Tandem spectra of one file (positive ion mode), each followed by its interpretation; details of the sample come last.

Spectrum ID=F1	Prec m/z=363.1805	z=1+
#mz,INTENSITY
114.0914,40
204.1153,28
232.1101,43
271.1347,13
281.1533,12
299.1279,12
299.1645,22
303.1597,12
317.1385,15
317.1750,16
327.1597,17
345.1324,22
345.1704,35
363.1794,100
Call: The ion is C20H27O6+. Retention time: 6.1 min.
Fragment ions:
204.1153: C13H16O2+•
232.1101: C14H16O3+•
281.1533: C19H21O2+
299.1279: C18H19O4+
299.1645: C19H23O3+
303.1597: C18H23O4+
317.1385: C18H21O5+
317.1750: C19H25O4+
327.1597: C20H23O4+
345.1704: C20H25O5+
363.1794: precursor

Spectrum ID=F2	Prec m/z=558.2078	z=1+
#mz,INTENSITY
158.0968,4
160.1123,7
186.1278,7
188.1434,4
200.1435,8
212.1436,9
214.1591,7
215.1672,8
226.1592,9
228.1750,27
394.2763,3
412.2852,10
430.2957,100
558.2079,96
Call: Unassigned. Retention time: 6.0 min.

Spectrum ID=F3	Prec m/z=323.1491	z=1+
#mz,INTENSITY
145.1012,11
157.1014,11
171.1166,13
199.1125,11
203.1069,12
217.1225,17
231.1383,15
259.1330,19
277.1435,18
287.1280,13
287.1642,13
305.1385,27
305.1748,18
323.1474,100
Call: The ion is C17H23O6+. Retention time: 6.1 min.
Fragment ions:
145.1012: C11H13+
157.1014: C12H13+
171.1166: C13H15+
199.1125: C14H15O+
203.1069: C13H15O2+
217.1225: C14H17O2+
231.1383: C15H19O2+
259.1330: C16H19O3+
277.1435: C16H21O4+
287.1280: C17H19O4+
305.1385: C17H21O5+
323.1474: precursor

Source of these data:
Source given for the study: environmental samples
Instrument: Q Exactive
This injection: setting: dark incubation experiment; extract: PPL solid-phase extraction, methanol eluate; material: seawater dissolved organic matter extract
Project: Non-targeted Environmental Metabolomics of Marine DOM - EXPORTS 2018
